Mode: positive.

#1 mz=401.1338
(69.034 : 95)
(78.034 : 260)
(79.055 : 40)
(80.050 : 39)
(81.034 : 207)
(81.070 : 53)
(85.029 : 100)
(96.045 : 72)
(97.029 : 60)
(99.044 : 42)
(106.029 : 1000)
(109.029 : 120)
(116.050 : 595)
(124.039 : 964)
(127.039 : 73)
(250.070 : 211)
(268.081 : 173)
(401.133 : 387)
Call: Ion C20H21N2O7+, likely [M+H]+ of C20H20N2O7; structure open. Confidence 0.93. CE 27.5.
Possible structures for C20H20N2O7 [M+H]+ (probability): N#CC(OC1OC(COC(=O)c2cccnc2)C(O)C(O)C1O)c1ccccc1 (in silico), p=0.20; none of these, p=0.80
Assigned peaks: m/z 69.034 C4H5O+; m/z 78.034 C5H4N+; m/z 79.055 C6H7+; m/z 81.034 C5H5O+; m/z 81.070 C6H9+; m/z 85.029 C4H5O2+; m/z 96.045 C5H6NO+; m/z 97.029 C5H5O2+; m/z 99.044 C5H7O2+; m/z 106.029 C6H4NO+; m/z 109.029 C6H5O2+; m/z 116.050 C8H6N+; m/z 124.039 C6H6NO2+; m/z 127.039 C6H7O3+; m/z 250.070 C12H12NO5+; m/z 268.081 C12H14NO6+; m/z 401.133 C20H21N2O7+ precursor

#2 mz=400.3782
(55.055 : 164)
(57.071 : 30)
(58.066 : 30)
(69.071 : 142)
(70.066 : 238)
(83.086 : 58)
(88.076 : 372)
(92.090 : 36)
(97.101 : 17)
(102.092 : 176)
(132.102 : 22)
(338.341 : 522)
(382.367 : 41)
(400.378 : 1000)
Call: Ion C24H50NO3+, likely [M+H]+ of C24H49NO3; structure open. Class: Organonitrogen compounds. Confidence 0.73. CE 27.5.
Possible structures (probability): CCCCCCCCC=CCCCCCCCCN(CCO)CCOCCO as [M+H]+, p=0.34; tris(2-hydroxyethyl)-[(Z)-octadec-9-enyl]azanium, CCCCCCCCC=CCCCCCCCC[N+](CCO)(CCO)CCO as [M]+, p=0.04; none of these, p=0.62
Assigned peaks: m/z 55.055 C4H7+; m/z 57.071 C4H9+; m/z 58.066 C3H8N+; m/z 69.071 C5H9+; m/z 70.066 C4H8N+; m/z 83.086 C6H11+; m/z 88.076 C4H10NO+; m/z 102.092 C5H12NO+; m/z 132.102 C6H14NO2+; m/z 338.341 C22H44NO+ (C2H6O2 lost); m/z 400.378 C24H50NO3+ precursor

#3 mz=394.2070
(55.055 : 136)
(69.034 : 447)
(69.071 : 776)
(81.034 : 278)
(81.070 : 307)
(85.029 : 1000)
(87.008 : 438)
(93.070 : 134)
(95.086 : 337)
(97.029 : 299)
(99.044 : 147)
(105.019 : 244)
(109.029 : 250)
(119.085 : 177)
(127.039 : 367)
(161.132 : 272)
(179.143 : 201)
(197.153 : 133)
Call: Ion C17H32NO9+, likely [M+NH4]+ of C17H28O9; structure open. Confidence 0.95. CE 27.5.
Possible structures for C17H28O9 [M+NH4]+ (probability): C=CCCCCCCOC1OC(COC(=O)CC(=O)O)C(O)C(O)C1O (in silico), p=0.14; none of these, p=0.86
Assigned peaks: m/z 55.055 C4H7+; m/z 69.034 C4H5O+; m/z 69.071 C5H9+; m/z 81.034 C5H5O+; m/z 81.070 C6H9+; m/z 85.029 C4H5O2+; m/z 87.008 C3H3O3+; m/z 93.070 C7H9+; m/z 95.086 C7H11+; m/z 97.029 C5H5O2+; m/z 99.044 C5H7O2+; m/z 105.019 C3H5O4+; m/z 109.029 C6H5O2+; m/z 119.085 C9H11+; m/z 127.039 C6H7O3+; m/z 161.132 C12H17+; m/z 179.143 C12H19O+; m/z 197.153 C12H21O2+

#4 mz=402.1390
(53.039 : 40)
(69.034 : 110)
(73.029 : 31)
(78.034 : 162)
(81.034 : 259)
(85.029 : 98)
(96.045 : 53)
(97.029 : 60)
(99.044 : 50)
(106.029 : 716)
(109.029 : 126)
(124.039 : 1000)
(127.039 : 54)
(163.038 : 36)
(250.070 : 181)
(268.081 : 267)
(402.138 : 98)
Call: Tentative composition C17H24NO10+. Confidence 0.81. CE 27.5.
Assigned peaks: m/z 53.039 C4H5+; m/z 69.034 C4H5O+; m/z 78.034 C5H4N+; m/z 81.034 C5H5O+; m/z 85.029 C4H5O2+; m/z 96.045 C5H6NO+; m/z 97.029 C5H5O2+; m/z 99.044 C5H7O2+; m/z 106.029 C6H4NO+; m/z 109.029 C6H5O2+; m/z 124.039 C6H6NO2+; m/z 127.039 C6H7O3+; m/z 250.070 C12H12NO5+; m/z 268.081 C12H14NO6+; m/z 402.138 C17H24NO10+ precursor

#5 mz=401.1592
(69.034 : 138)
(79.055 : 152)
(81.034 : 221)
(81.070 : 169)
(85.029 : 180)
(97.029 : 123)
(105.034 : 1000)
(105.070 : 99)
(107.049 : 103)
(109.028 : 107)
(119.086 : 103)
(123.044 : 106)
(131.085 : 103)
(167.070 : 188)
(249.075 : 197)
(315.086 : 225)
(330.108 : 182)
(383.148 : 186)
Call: Ion C22H25O7+, likely [M+H]+ of C22H24O7; structure open. Confidence 0.95. CE 27.5.
Possible structures for C22H24O7 [M+H]+ (probability): C=CCc1ccc(OC2OC(COC(=O)c3ccccc3)C(O)C(O)C2O)cc1 (in silico), p=0.15; none of these, p=0.85
Assigned peaks: m/z 69.034 C4H5O+; m/z 79.055 C6H7+; m/z 81.034 C5H5O+; m/z 81.070 C6H9+; m/z 85.029 C4H5O2+; m/z 97.029 C5H5O2+; m/z 105.034 C7H5O+; m/z 105.070 C8H9+; m/z 107.049 C7H7O+; m/z 109.028 C6H5O2+; m/z 119.086 C9H11+; m/z 123.044 C7H7O2+; m/z 131.085 C10H11+; m/z 167.070 C9H11O3+; m/z 315.086 C17H15O6+ (C5H10O lost); m/z 383.148 C22H23O6+ (H2O lost)

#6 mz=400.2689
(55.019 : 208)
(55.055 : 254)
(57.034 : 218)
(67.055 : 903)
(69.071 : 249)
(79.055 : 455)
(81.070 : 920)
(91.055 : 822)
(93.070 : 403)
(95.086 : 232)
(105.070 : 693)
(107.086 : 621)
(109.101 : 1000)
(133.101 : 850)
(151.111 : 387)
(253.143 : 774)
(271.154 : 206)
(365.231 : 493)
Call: Ion C21H38NO6+, likely [M+NH4]+ of C21H34O6; structure open. Confidence 0.99. CE 27.5.
Assigned peaks: m/z 55.019 C3H3O+; m/z 55.055 C4H7+; m/z 57.034 C3H5O+; m/z 67.055 C5H7+; m/z 69.071 C5H9+; m/z 79.055 C6H7+; m/z 81.070 C6H9+; m/z 91.055 C7H7+; m/z 93.070 C7H9+; m/z 95.086 C7H11+; m/z 105.070 C8H9+; m/z 107.086 C8H11+; m/z 109.101 C8H13+; m/z 133.101 C10H13+; m/z 151.111 C10H15O+; m/z 253.143 C14H21O4+; m/z 271.154 C14H23O5+; m/z 365.231 C21H33O5+ (H2O + NH3 lost)

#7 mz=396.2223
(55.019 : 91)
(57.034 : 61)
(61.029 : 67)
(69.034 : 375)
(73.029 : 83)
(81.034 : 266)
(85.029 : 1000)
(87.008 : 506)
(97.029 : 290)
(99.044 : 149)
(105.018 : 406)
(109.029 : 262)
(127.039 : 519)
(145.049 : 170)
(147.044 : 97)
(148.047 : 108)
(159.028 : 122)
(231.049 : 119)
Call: Ion C17H34NO9+, likely [M+NH4]+ of C17H30O9; structure open. Class: Fatty Acyls. Confidence 0.97. CE 27.5.
Possible structures for C17H30O9 [M+NH4]+ (probability): CCCCCCCCOC1OC(COC(=O)CC(=O)O)C(O)C(O)C1O (in silico), p=0.17; none of these, p=0.83
Assigned peaks: m/z 55.019 C3H3O+; m/z 57.034 C3H5O+; m/z 61.029 C2H5O2+; m/z 69.034 C4H5O+; m/z 73.029 C3H5O2+; m/z 81.034 C5H5O+; m/z 85.029 C4H5O2+; m/z 87.008 C3H3O3+; m/z 97.029 C5H5O2+; m/z 99.044 C5H7O2+; m/z 105.018 C3H5O4+; m/z 109.029 C6H5O2+; m/z 127.039 C6H7O3+; m/z 145.049 C6H9O4+; m/z 147.044 C9H7O2+; m/z 159.028 C6H7O5+

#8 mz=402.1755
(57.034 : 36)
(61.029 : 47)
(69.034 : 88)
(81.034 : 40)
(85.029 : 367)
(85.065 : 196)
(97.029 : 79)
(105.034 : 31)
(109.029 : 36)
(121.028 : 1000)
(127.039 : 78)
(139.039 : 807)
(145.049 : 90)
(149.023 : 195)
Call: Ion C18H28NO9+, likely [M+NH4]+ of C18H24O9; structure open. Confidence 1.00. CE 27.5.
Assigned peaks: m/z 61.029 C2H5O2+; m/z 69.034 C4H5O+; m/z 81.034 C5H5O+; m/z 85.029 C4H5O2+; m/z 85.065 C5H9O+; m/z 97.029 C5H5O2+; m/z 121.028 C7H5O2+; m/z 127.039 C6H7O3+; m/z 139.039 C7H7O3+; m/z 145.049 C6H9O4+; m/z 149.023 C8H5O3+

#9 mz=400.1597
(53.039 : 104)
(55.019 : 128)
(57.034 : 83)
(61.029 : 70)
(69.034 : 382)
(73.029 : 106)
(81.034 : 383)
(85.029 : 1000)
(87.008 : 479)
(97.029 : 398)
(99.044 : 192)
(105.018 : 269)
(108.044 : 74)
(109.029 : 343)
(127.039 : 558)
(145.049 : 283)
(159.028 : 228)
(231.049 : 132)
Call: Ion C18H26NO9+, likely [M+NH4]+ of C18H22O9; structure open. Class: Organooxygen compounds. Confidence 0.99. CE 27.5.
Possible structures for C18H22O9 [M+NH4]+ (probability): C=CCc1ccc(OC2OC(COC(=O)CC(=O)O)C(O)C(O)C2O)cc1 (in silico), p=0.18; none of these, p=0.82
Assigned peaks: m/z 53.039 C4H5+; m/z 55.019 C3H3O+; m/z 57.034 C3H5O+; m/z 61.029 C2H5O2+; m/z 69.034 C4H5O+; m/z 73.029 C3H5O2+; m/z 81.034 C5H5O+; m/z 85.029 C4H5O2+; m/z 87.008 C3H3O3+; m/z 97.029 C5H5O2+; m/z 99.044 C5H7O2+; m/z 105.018 C3H5O4+; m/z 109.029 C6H5O2+; m/z 127.039 C6H7O3+; m/z 145.049 C6H9O4+; m/z 159.028 C6H7O5+; m/z 231.049 C9H11O7+

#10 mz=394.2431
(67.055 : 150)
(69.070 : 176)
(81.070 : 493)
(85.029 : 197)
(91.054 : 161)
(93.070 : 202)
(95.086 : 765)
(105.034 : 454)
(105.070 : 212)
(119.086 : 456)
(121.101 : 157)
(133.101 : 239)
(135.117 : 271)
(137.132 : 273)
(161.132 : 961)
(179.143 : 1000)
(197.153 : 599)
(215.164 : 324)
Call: Ion C18H36NO8+, likely [M+NH4]+ of C18H32O8; structure open. Confidence 0.98. CE 27.5.
Assigned peaks: m/z 67.055 C5H7+; m/z 69.070 C5H9+; m/z 81.070 C6H9+; m/z 85.029 C4H5O2+; m/z 91.054 C7H7+; m/z 93.070 C7H9+; m/z 95.086 C7H11+; m/z 105.034 C7H5O+; m/z 105.070 C8H9+; m/z 119.086 C9H11+; m/z 121.101 C9H13+; m/z 133.101 C10H13+; m/z 135.117 C10H15+; m/z 137.132 C10H17+; m/z 161.132 C12H17+; m/z 179.143 C12H19O+; m/z 197.153 C12H21O2+; m/z 215.164 C12H23O3+

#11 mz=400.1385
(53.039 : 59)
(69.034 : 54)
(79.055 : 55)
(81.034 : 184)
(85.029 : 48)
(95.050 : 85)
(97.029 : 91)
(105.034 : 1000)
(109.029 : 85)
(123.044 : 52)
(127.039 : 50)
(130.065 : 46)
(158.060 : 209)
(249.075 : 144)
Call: Ion C21H22NO7+, likely [M+H]+ of C21H21NO7; structure open. Confidence 0.95. CE 27.5.
Possible structures for C21H21NO7 [M+H]+ (probability): N#CC(OC1OC(COC(=O)c2ccccc2)C(O)C(O)C1O)c1ccccc1, p=0.49; none of these, p=0.51
Assigned peaks: m/z 53.039 C4H5+; m/z 69.034 C4H5O+; m/z 79.055 C6H7+; m/z 81.034 C5H5O+; m/z 85.029 C4H5O2+; m/z 95.050 C6H7O+; m/z 97.029 C5H5O2+; m/z 105.034 C7H5O+; m/z 109.029 C6H5O2+; m/z 123.044 C7H7O2+; m/z 127.039 C6H7O3+; m/z 130.065 C9H8N+; m/z 158.060 C10H8NO+; m/z 249.075 C13H13O5+

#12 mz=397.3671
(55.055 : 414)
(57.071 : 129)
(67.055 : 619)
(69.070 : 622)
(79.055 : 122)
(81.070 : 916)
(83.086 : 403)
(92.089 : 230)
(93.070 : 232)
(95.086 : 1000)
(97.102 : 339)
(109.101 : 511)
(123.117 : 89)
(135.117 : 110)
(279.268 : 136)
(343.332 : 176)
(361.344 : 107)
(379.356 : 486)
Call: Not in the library, but it fragments like FA 22:1 offset by +58.0419 = +C3H6O. (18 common, 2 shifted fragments) Likely C25H48O3, observed as [M+H]+. The scaffold is a hypothesis. CE 27.5.
Assigned peaks: m/z 55.055 C4H7+; m/z 57.071 C4H9+; m/z 67.055 C5H7+; m/z 69.070 C5H9+; m/z 79.055 C6H7+; m/z 81.070 C6H9+; m/z 83.086 C6H11+; m/z 93.070 C7H9+; m/z 95.086 C7H11+; m/z 97.102 C7H13+; m/z 109.101 C8H13+; m/z 123.117 C9H15+; m/z 135.117 C10H15+; m/z 379.356 C25H47O2+ (H2O lost)

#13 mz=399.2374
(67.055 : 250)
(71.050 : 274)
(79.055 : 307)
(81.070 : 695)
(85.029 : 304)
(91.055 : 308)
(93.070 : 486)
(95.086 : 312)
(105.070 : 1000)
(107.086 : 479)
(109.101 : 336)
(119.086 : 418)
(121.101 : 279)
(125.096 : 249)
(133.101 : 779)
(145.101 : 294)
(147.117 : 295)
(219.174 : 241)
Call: Ion C21H35O7+, likely [M+H]+ of C21H34O7; structure open. Confidence 0.74. CE 27.5.
Assigned peaks: m/z 67.055 C5H7+; m/z 71.050 C4H7O+; m/z 79.055 C6H7+; m/z 81.070 C6H9+; m/z 85.029 C4H5O2+; m/z 91.055 C7H7+; m/z 93.070 C7H9+; m/z 95.086 C7H11+; m/z 105.070 C8H9+; m/z 107.086 C8H11+; m/z 109.101 C8H13+; m/z 119.086 C9H11+; m/z 121.101 C9H13+; m/z 125.096 C8H13O+; m/z 133.101 C10H13+; m/z 145.101 C11H13+; m/z 147.117 C11H15+; m/z 219.174 C15H23O+

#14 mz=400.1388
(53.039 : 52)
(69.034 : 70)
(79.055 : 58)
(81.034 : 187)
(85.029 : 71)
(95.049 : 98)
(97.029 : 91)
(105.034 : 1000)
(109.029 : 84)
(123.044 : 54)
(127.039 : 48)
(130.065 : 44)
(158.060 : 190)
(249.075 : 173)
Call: Ion C21H22NO7+, likely [M+H]+ of C21H21NO7; structure open. Confidence 0.95. CE 27.5.
Possible structures for C21H21NO7 [M+H]+ (probability): N#CC(OC1OC(COC(=O)c2ccccc2)C(O)C(O)C1O)c1ccccc1, p=0.49; none of these, p=0.51
Assigned peaks: m/z 53.039 C4H5+; m/z 69.034 C4H5O+; m/z 79.055 C6H7+; m/z 81.034 C5H5O+; m/z 85.029 C4H5O2+; m/z 95.049 C6H7O+; m/z 97.029 C5H5O2+; m/z 105.034 C7H5O+; m/z 109.029 C6H5O2+; m/z 123.044 C7H7O2+; m/z 127.039 C6H7O3+; m/z 130.065 C9H8N+; m/z 158.060 C10H8NO+; m/z 249.075 C13H13O5+

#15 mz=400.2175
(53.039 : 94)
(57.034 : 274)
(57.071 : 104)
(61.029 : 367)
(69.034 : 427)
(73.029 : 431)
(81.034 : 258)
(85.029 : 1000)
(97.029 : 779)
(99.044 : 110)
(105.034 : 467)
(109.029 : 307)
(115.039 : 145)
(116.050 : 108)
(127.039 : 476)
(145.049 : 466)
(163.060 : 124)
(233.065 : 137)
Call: Ion C16H34NO10+, likely [M+NH4]+ of C16H30O10; structure open. Class: Fatty Acyls. Confidence 0.94. CE 27.5.
Possible structures for C16H30O10 [M+NH4]+ (probability): CC(C)CCOC1OC(COC2OCC(O)C(O)C2O)C(O)C(O)C1O, p=0.10; CCCCCOC1OC(COC2OCC(O)C(O)C2O)C(O)C(O)C1O (in silico), p=0.08; none of these, p=0.82
Assigned peaks: m/z 53.039 C4H5+; m/z 57.034 C3H5O+; m/z 57.071 C4H9+; m/z 61.029 C2H5O2+; m/z 69.034 C4H5O+; m/z 73.029 C3H5O2+; m/z 81.034 C5H5O+; m/z 85.029 C4H5O2+; m/z 97.029 C5H5O2+; m/z 99.044 C5H7O2+; m/z 105.034 C7H5O+; m/z 109.029 C6H5O2+; m/z 115.039 C5H7O3+; m/z 127.039 C6H7O3+; m/z 145.049 C6H9O4+; m/z 163.060 C6H11O5+

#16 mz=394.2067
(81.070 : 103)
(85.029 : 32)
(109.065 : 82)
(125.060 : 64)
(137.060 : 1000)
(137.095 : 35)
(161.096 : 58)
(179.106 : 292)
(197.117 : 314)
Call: Ion C17H32NO9+, likely [M+NH4]+ of C17H28O9; structure open. Confidence 0.96. CE 27.5.
Assigned peaks: m/z 81.070 C6H9+; m/z 109.065 C7H9O+; m/z 125.060 C7H9O2+; m/z 137.060 C8H9O2+; m/z 161.096 C11H13O+; m/z 179.106 C11H15O2+; m/z 197.117 C11H17O3+

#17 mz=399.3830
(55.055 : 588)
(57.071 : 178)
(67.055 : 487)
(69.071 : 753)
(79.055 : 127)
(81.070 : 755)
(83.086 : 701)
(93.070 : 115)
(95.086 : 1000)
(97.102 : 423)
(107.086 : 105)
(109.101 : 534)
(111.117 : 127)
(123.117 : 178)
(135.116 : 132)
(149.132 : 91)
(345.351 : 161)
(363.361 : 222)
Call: Ion C25H51O3+, likely [M+H]+ of C25H50O3; structure open. Confidence 0.85. CE 27.5.
Assigned peaks: m/z 55.055 C4H7+; m/z 57.071 C4H9+; m/z 67.055 C5H7+; m/z 69.071 C5H9+; m/z 79.055 C6H7+; m/z 81.070 C6H9+; m/z 83.086 C6H11+; m/z 93.070 C7H9+; m/z 95.086 C7H11+; m/z 97.102 C7H13+; m/z 107.086 C8H11+; m/z 109.101 C8H13+; m/z 111.117 C8H15+; m/z 123.117 C9H15+; m/z 135.116 C10H15+; m/z 149.132 C11H17+; m/z 345.351 C25H45+ (3 H2O lost)

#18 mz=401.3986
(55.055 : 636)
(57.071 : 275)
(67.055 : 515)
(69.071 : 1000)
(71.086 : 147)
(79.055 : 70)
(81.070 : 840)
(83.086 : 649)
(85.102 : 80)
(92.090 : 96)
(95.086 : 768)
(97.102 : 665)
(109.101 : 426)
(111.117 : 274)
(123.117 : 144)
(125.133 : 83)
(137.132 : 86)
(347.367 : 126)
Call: Ion C25H53O3+, likely [M+H]+ of C25H52O3; structure open. Class: Fatty Acyls. Confidence 0.93. CE 27.5.
Assigned peaks: m/z 55.055 C4H7+; m/z 57.071 C4H9+; m/z 67.055 C5H7+; m/z 69.071 C5H9+; m/z 71.086 C5H11+; m/z 79.055 C6H7+; m/z 81.070 C6H9+; m/z 83.086 C6H11+; m/z 85.102 C6H13+; m/z 95.086 C7H11+; m/z 97.102 C7H13+; m/z 109.101 C8H13+; m/z 111.117 C8H15+; m/z 123.117 C9H15+; m/z 125.133 C9H17+; m/z 137.132 C10H17+; m/z 347.367 C25H47+ (3 H2O lost)

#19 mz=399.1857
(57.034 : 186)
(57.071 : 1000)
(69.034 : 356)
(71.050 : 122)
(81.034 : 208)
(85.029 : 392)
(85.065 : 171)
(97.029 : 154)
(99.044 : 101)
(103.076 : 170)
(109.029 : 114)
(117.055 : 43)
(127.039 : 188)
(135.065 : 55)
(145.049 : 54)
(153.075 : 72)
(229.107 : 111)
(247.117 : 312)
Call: Ion C16H31O11+, likely [M+H]+ of C16H30O11; structure open. Class: Saccharolipids. Confidence 0.99. CE 27.5.
Assigned peaks: m/z 57.034 C3H5O+; m/z 57.071 C4H9+; m/z 69.034 C4H5O+; m/z 71.050 C4H7O+; m/z 81.034 C5H5O+; m/z 85.029 C4H5O2+; m/z 85.065 C5H9O+; m/z 97.029 C5H5O2+; m/z 99.044 C5H7O2+; m/z 103.076 C5H11O2+; m/z 109.029 C6H5O2+; m/z 117.055 C5H9O3+; m/z 127.039 C6H7O3+; m/z 135.065 C5H11O4+; m/z 145.049 C6H9O4+; m/z 153.075 C5H13O5+; m/z 247.117 C11H19O6+

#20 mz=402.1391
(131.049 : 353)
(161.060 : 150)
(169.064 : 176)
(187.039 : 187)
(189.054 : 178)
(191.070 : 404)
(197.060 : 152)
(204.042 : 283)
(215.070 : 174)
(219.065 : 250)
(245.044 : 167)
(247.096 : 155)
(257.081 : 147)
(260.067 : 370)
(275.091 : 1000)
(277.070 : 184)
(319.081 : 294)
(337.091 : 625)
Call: Ion C17H24NO10+, likely [M+NH4]+ of C17H20O10; structure open. Confidence 0.98. CE 27.5.
Assigned peaks: m/z 131.049 C9H7O+; m/z 161.060 C10H9O2+; m/z 169.064 C12H9O+; m/z 187.039 C11H7O3+; m/z 191.070 C11H11O3+; m/z 197.060 C13H9O2+; m/z 204.042 C11H8O4+•; m/z 215.070 C13H11O3+; m/z 219.065 C12H11O4+; m/z 257.081 C15H13O4+; m/z 260.067 C14H12O5+•; m/z 275.091 C15H15O5+; m/z 277.070 C14H13O6+; m/z 319.081 C16H15O7+ (CH9NO3 lost); m/z 337.091 C16H17O8+ (CH7NO2 lost)

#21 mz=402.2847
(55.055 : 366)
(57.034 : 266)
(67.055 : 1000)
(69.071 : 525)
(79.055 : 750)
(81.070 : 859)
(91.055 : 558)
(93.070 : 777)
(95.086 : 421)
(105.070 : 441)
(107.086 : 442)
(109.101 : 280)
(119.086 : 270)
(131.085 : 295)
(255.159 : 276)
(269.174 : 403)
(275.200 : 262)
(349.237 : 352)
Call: Ion C21H40NO6+, likely [M+NH4]+ of C21H36O6; structure open. Confidence 1.00. CE 27.5.
Assigned peaks: m/z 55.055 C4H7+; m/z 57.034 C3H5O+; m/z 67.055 C5H7+; m/z 69.071 C5H9+; m/z 79.055 C6H7+; m/z 81.070 C6H9+; m/z 91.055 C7H7+; m/z 93.070 C7H9+; m/z 95.086 C7H11+; m/z 105.070 C8H9+; m/z 107.086 C8H11+; m/z 109.101 C8H13+; m/z 119.086 C9H11+; m/z 131.085 C10H11+; m/z 255.159 C14H23O4+; m/z 269.174 C15H25O4+; m/z 275.200 C18H27O2+; m/z 349.237 C21H33O4+ (2 H2O + NH3 lost)

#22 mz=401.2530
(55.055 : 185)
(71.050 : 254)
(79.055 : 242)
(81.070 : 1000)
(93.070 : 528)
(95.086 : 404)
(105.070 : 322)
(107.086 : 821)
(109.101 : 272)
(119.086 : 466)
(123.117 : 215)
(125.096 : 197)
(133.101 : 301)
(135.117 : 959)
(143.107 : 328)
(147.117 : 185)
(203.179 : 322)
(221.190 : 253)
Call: Ion C21H37O7+, likely [M+H]+ of C21H36O7; structure open. Confidence 0.75. CE 27.5.
Assigned peaks: m/z 55.055 C4H7+; m/z 71.050 C4H7O+; m/z 79.055 C6H7+; m/z 81.070 C6H9+; m/z 93.070 C7H9+; m/z 95.086 C7H11+; m/z 105.070 C8H9+; m/z 107.086 C8H11+; m/z 109.101 C8H13+; m/z 119.086 C9H11+; m/z 123.117 C9H15+; m/z 125.096 C8H13O+; m/z 133.101 C10H13+; m/z 135.117 C10H15+; m/z 143.107 C8H15O2+; m/z 147.117 C11H15+; m/z 203.179 C15H23+; m/z 221.190 C15H25O+

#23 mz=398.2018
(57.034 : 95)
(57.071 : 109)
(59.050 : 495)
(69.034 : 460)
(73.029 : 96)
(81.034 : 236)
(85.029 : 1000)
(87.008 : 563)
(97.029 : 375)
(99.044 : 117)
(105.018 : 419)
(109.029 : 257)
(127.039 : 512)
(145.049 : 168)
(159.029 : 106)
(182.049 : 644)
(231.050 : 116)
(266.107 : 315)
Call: Ion C16H32NO10+, likely [M+NH4]+ of C16H28O10; structure open. Confidence 0.98. CE 27.5.
Assigned peaks: m/z 57.034 C3H5O+; m/z 57.071 C4H9+; m/z 59.050 C3H7O+; m/z 69.034 C4H5O+; m/z 73.029 C3H5O2+; m/z 81.034 C5H5O+; m/z 85.029 C4H5O2+; m/z 87.008 C3H3O3+; m/z 97.029 C5H5O2+; m/z 99.044 C5H7O2+; m/z 105.018 C3H5O4+; m/z 109.029 C6H5O2+; m/z 127.039 C6H7O3+; m/z 145.049 C6H9O4+; m/z 159.029 C6H7O5+

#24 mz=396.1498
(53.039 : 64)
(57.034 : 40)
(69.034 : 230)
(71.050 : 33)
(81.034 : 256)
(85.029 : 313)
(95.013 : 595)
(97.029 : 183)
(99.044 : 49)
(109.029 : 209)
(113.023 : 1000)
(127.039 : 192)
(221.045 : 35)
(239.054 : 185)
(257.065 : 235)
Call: The ion is C15H26NO11+. Confidence 0.97. CE 27.5.
Assigned peaks: m/z 53.039 C4H5+; m/z 57.034 C3H5O+; m/z 69.034 C4H5O+; m/z 81.034 C5H5O+; m/z 85.029 C4H5O2+; m/z 95.013 C5H3O2+; m/z 97.029 C5H5O2+; m/z 99.044 C5H7O2+; m/z 109.029 C6H5O2+; m/z 113.023 C5H5O3+; m/z 127.039 C6H7O3+

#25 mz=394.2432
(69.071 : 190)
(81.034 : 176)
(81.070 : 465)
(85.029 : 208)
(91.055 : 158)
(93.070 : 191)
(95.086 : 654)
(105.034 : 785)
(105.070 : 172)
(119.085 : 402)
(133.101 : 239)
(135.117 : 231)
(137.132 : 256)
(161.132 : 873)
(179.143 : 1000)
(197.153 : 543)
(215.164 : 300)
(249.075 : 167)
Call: Ion C18H36NO8+, likely [M+NH4]+ of C18H32O8; structure open. Confidence 0.97. CE 27.5.
Assigned peaks: m/z 69.071 C5H9+; m/z 81.034 C5H5O+; m/z 81.070 C6H9+; m/z 85.029 C4H5O2+; m/z 91.055 C7H7+; m/z 93.070 C7H9+; m/z 95.086 C7H11+; m/z 105.034 C7H5O+; m/z 105.070 C8H9+; m/z 119.085 C9H11+; m/z 133.101 C10H13+; m/z 135.117 C10H15+; m/z 137.132 C10H17+; m/z 161.132 C12H17+; m/z 179.143 C12H19O+; m/z 197.153 C12H21O2+; m/z 215.164 C12H23O3+

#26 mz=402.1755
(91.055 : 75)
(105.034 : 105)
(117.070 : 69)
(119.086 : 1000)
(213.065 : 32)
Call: Ion C18H28NO9+, likely [M+NH4]+ of C18H24O9; structure open. Confidence 0.96. CE 27.5.
Assigned peaks: m/z 91.055 C7H7+; m/z 105.034 C7H5O+; m/z 117.070 C9H9+; m/z 119.086 C9H11+

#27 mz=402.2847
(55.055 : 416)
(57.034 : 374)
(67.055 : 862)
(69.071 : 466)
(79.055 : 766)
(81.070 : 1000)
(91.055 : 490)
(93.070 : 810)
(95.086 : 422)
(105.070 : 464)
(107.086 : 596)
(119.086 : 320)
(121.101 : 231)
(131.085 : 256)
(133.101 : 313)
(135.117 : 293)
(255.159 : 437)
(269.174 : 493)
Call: Ion C21H40NO6+, likely [M+NH4]+ of C21H36O6; structure open. Confidence 1.00. CE 27.5.
Assigned peaks: m/z 55.055 C4H7+; m/z 57.034 C3H5O+; m/z 67.055 C5H7+; m/z 69.071 C5H9+; m/z 79.055 C6H7+; m/z 81.070 C6H9+; m/z 91.055 C7H7+; m/z 93.070 C7H9+; m/z 95.086 C7H11+; m/z 105.070 C8H9+; m/z 107.086 C8H11+; m/z 119.086 C9H11+; m/z 121.101 C9H13+; m/z 131.085 C10H11+; m/z 133.101 C10H13+; m/z 135.117 C10H15+; m/z 255.159 C14H23O4+; m/z 269.174 C15H25O4+

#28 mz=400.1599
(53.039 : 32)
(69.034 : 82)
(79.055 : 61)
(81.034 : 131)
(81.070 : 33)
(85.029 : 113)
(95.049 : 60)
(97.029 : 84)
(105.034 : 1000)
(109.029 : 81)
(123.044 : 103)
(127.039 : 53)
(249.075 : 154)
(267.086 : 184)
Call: Ion C18H26NO9+, likely [M+NH4]+ of C18H22O9; structure open. Confidence 0.91. CE 27.5.
Possible structures for C18H22O9 [M+NH4]+ (probability): O=C(OCC1OC(OCC2CCOC2=O)C(O)C(O)C1O)c1ccccc1 (in silico), p=0.13; none of these, p=0.87
Assigned peaks: m/z 69.034 C4H5O+; m/z 79.055 C6H7+; m/z 81.034 C5H5O+; m/z 85.029 C4H5O2+; m/z 95.049 C6H7O+; m/z 97.029 C5H5O2+; m/z 105.034 C7H5O+; m/z 109.029 C6H5O2+; m/z 123.044 C7H7O2+; m/z 127.039 C6H7O3+; m/z 249.075 C13H13O5+

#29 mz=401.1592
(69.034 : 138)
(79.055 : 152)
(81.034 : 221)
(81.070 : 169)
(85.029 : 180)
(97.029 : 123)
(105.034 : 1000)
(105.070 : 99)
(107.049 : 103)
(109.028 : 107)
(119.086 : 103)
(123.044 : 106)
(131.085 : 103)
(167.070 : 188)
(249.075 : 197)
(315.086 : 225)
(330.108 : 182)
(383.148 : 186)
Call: Ion C22H25O7+, likely [M+H]+ of C22H24O7; structure open. Confidence 0.95. CE 27.5.
Possible structures for C22H24O7 [M+H]+ (probability): C=CCc1ccc(OC2OC(COC(=O)c3ccccc3)C(O)C(O)C2O)cc1 (in silico), p=0.15; none of these, p=0.85
Assigned peaks: m/z 69.034 C4H5O+; m/z 79.055 C6H7+; m/z 81.034 C5H5O+; m/z 81.070 C6H9+; m/z 85.029 C4H5O2+; m/z 97.029 C5H5O2+; m/z 105.034 C7H5O+; m/z 105.070 C8H9+; m/z 107.049 C7H7O+; m/z 109.028 C6H5O2+; m/z 119.086 C9H11+; m/z 123.044 C7H7O2+; m/z 131.085 C10H11+; m/z 167.070 C9H11O3+; m/z 315.086 C17H15O6+ (C5H10O lost); m/z 383.148 C22H23O6+ (H2O lost)

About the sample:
Source given for the study: Prunus persica
Instrument: Q Exactive
Data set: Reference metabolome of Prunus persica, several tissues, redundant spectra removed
